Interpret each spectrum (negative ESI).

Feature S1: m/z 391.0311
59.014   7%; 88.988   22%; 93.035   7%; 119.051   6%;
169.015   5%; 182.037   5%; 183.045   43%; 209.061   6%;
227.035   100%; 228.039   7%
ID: Level 4: C17H12O11 | [M-H]-. Energy setting: 27.5.
Annotated peaks: 227.035 = C13H7O4- | 183.045 = C12H7O2- | 169.015 = C7H5O5- | 93.035 = C6H5O- | 88.988 = C2HO4- | 59.014 = C2H3O2-

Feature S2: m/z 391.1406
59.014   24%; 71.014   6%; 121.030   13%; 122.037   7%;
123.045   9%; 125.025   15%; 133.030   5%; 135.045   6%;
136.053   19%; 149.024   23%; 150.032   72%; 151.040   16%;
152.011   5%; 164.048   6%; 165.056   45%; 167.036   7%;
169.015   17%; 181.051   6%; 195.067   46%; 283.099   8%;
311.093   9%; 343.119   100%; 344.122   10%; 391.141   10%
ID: Ion formula C20H23O8-; adduct and structure open. Confidence 0.94. Energy setting: 27.5.
Annotated peaks: 391.141 = precursor | 343.119 = C19H19O6- | 311.093 = C18H15O5- | 283.099 = C17H15O4- | 195.067 = C10H11O4- | 181.051 = C9H9O4- | 169.015 = C7H5O5- | 167.036 = C8H7O4- | 165.056 = C9H9O3- | 151.040 = C8H7O3- | 150.032 = C8H6O3-• | 149.024 = C8H5O3- | 136.053 = C8H8O2-• | 135.045 = C8H7O2- | 133.030 = C8H5O2- | 125.025 = C6H5O3- | 123.045 = C7H7O2- | 121.030 = C7H5O2- | 71.014 = C3H3O2- | 59.014 = C2H3O2-

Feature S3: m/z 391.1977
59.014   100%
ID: Ion formula C18H31O9-; adduct and structure open. Confidence 1.00. Energy setting: 27.5.
Annotated peaks: 59.014 = C2H3O2-

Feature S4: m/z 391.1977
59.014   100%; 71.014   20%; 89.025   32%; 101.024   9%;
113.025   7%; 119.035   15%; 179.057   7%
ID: Ion formula C18H31O9-; adduct and structure open. Class: Fatty Acyls. Confidence 1.00. Energy setting: 27.5.
Annotated peaks: 179.057 = C6H11O6- | 119.035 = C4H7O4- | 113.025 = C5H5O3- | 101.024 = C4H5O3- | 89.025 = C3H5O3- | 71.014 = C3H3O2- | 59.014 = C2H3O2-

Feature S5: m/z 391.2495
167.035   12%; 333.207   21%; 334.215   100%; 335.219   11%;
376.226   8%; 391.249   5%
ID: Likely formula C23H36O5 ([M-H]-, ion C23H35O5-). Confidence 0.98. Energy setting: 27.5.
Annotated peaks: 391.249 = precursor | 334.215 = C20H30O4-• | 333.207 = C20H29O4- | 167.035 = C8H7O4-

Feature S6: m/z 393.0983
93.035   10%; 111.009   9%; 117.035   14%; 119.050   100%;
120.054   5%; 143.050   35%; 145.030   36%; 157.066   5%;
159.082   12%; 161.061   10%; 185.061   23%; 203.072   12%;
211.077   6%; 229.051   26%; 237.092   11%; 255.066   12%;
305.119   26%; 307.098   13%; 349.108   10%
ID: Likely formula C22H18O7 ([M-H]-, ion C22H17O7-). Confidence 0.99. Energy setting: 27.5.
Annotated peaks: 349.108 = C21H17O5- | 307.098 = C19H15O4- | 305.119 = C20H17O3- | 255.066 = C15H11O4- | 237.092 = C16H13O2- | 229.051 = C13H9O4- | 211.077 = C14H11O2- | 203.072 = C12H11O3- | 185.061 = C12H9O2- | 161.061 = C10H9O2- | 159.082 = C11H11O- | 157.066 = C11H9O- | 145.030 = C9H5O2- | 143.050 = C10H7O- | 119.050 = C8H7O- | 117.035 = C8H5O- | 111.009 = C5H3O3- | 93.035 = C6H5O-

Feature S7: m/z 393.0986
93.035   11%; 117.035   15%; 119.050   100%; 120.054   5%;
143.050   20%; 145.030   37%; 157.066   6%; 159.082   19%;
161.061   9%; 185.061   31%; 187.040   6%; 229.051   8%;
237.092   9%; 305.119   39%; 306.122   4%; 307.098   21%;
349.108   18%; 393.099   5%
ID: Likely formula C22H18O7 ([M-H]-, ion C22H17O7-). Confidence 0.99. Energy setting: 27.5.
Annotated peaks: 393.099 = precursor | 349.108 = C21H17O5- | 307.098 = C19H15O4- | 305.119 = C20H17O3- | 237.092 = C16H13O2- | 229.051 = C13H9O4- | 187.040 = C11H7O3- | 185.061 = C12H9O2- | 161.061 = C10H9O2- | 159.082 = C11H11O- | 157.066 = C11H9O- | 145.030 = C9H5O2- | 143.050 = C10H7O- | 119.050 = C8H7O- | 117.035 = C8H5O- | 93.035 = C6H5O-

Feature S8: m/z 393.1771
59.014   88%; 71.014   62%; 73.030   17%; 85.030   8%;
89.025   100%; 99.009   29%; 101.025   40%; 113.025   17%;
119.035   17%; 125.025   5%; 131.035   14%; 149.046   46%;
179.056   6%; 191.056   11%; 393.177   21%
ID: Ion formula C17H29O10-; adduct and structure open. Class: Fatty Acyls. Confidence 1.00. Energy setting: 27.5.
Annotated peaks: 393.177 = precursor | 191.056 = C7H11O6- | 179.056 = C6H11O6- | 149.046 = C5H9O5- | 131.035 = C5H7O4- | 125.025 = C6H5O3- | 119.035 = C4H7O4- | 113.025 = C5H5O3- | 101.025 = C4H5O3- | 99.009 = C4H3O3- | 89.025 = C3H5O3- | 85.030 = C4H5O2- | 73.030 = C3H5O2- | 71.014 = C3H3O2- | 59.014 = C2H3O2-

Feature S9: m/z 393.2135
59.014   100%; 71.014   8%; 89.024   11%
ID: Ion formula C18H33O9-; adduct and structure open. Class: Fatty Acyls. Confidence 0.98. Energy setting: 27.5.
Annotated peaks: 89.024 = C3H5O3- | 71.014 = C3H3O2- | 59.014 = C2H3O2-

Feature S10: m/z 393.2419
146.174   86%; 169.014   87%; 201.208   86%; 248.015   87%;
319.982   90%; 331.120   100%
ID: Unknown. Energy setting: 27.5.

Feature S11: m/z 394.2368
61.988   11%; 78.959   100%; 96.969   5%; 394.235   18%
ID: Ion formula C18H37NO6P-; adduct and structure open. Confidence 0.99. Energy setting: 27.5.
Annotated peaks: 394.235 = precursor | 96.969 = H2O4P- | 78.959 = O3P-

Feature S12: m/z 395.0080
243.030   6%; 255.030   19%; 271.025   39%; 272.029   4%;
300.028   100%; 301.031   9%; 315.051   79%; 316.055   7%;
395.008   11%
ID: Likely formula C16H12O10S ([M-H]-, ion C16H11O10S-). Class: Flavonoids. Confidence 0.99. Energy setting: 27.5.
Ranked candidates for C16H12O10S [M-H]-: Persicarin, COc1cc(-c2oc3cc(O)cc(O)c3c(=O)c2OS(=O)(=O)O)ccc1O, p=0.07 | COc1c(-c2ccc(O)c(OS(=O)(=O)O)c2)oc2cc(O)cc(O)c2c1=O (in silico), p=0.07 | Tamarixetin 3-O-sulfate, COc1ccc(-c2oc3cc(O)cc(O)c3c(=O)c2OS(=O)(=O)O)cc1O, p=0.05 | other, p=0.81
Annotated peaks: 395.008 = precursor | 315.051 = C16H11O7- | 300.028 = C15H8O7-• | 243.030 = C13H7O5-

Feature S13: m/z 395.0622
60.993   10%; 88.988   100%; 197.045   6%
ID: Best formula C17H16O11 as [M-H]-; not identified further. Energy setting: 27.5.
Annotated peaks: 197.045 = C9H9O5- | 88.988 = C2HO4- | 60.993 = CHO3-

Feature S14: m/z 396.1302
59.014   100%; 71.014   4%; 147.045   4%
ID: Ion formula C18H22NO9-; adduct and structure open. Confidence 0.97. Energy setting: 27.5.
Annotated peaks: 147.045 = C9H7O2- | 71.014 = C3H3O2- | 59.014 = C2H3O2-

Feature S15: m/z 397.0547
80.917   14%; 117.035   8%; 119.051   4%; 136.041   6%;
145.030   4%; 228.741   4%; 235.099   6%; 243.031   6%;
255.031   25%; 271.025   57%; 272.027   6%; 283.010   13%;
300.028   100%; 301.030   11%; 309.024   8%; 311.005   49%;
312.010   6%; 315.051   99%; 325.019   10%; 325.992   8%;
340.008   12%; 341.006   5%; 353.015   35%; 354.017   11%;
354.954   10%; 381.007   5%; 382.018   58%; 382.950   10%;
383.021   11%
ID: Unknown. Energy setting: 27.5.

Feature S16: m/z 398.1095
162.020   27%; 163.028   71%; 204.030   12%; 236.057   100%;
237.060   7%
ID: Likely formula C17H21NO10 ([M-H]-, ion C17H20NO10-). Confidence 0.98. Energy setting: 27.5.
Ranked candidates for C17H21NO10 [M-H]-: COC(=O)CC1(O)C(=O)Nc2c(OC3OC(CO)C(O)C(O)C3O)cccc21 (in silico), p=0.19 | other, p=0.81
Annotated peaks: 236.057 = C11H10NO5- | 204.030 = C10H6NO4- | 163.028 = C8H5NO3-•

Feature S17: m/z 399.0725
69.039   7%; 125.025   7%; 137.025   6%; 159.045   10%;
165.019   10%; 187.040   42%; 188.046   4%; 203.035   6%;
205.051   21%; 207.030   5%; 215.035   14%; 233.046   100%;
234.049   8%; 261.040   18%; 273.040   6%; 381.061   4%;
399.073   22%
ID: Likely formula C20H16O9 ([M-H]-, ion C20H15O9-). Confidence 0.99. Energy setting: 27.5.
Ranked candidates for C20H16O9 [M-H]-: Theaflagallin, O=c1cc(C2Oc3cc(O)cc(O)c3CC2O)cc2cc(O)c(O)c(O)c2c1O, p=0.35 | O=c1ccc2c(C3Oc4cc(O)cc(O)c4CC3O)cc(O)c(O)c2c(O)c1O, p=0.12 | O=C(Cc1cc(O)c(O)c(O)c1)c1ccc(O)c(-c2cc(O)c(O)c(O)c2)c1O, p=0.04 | other, p=0.49
Annotated peaks: 399.073 = precursor | 381.061 = C20H13O8- | 273.040 = C14H9O6- | 261.040 = C13H9O6- | 233.046 = C12H9O5- | 215.035 = C12H7O4- | 207.030 = C10H7O5- | 205.051 = C11H9O4- | 203.035 = C11H7O4- | 187.040 = C11H7O3- | 165.019 = C8H5O4- | 159.045 = C10H7O2- | 137.025 = C7H5O3- | 125.025 = C6H5O3-

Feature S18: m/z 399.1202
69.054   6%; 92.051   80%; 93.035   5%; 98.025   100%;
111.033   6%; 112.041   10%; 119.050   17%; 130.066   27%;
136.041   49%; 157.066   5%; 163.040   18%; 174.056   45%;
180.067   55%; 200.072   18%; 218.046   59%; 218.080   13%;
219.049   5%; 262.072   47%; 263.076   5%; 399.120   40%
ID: Best ion formula, uncertain: C20H19N2O7-. Confidence 0.84. Energy setting: 27.5.
Annotated peaks: 399.120 = precursor | 262.072 = C13H12NO5- | 218.046 = C11H8NO4- | 200.072 = C12H10NO2- | 180.067 = C9H10NO3- | 174.056 = C10H8NO2- | 163.040 = C9H7O3- | 157.066 = C11H9O- | 136.041 = C7H6NO2- | 130.066 = C9H8N- | 119.050 = C8H7O- | 112.041 = C5H6NO2- | 98.025 = C4H4NO2- | 93.035 = C6H5O- | 92.051 = C6H6N-

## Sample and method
Species named by the depositors: Persicaria chinensis
MS platform: Q Exactive
Title: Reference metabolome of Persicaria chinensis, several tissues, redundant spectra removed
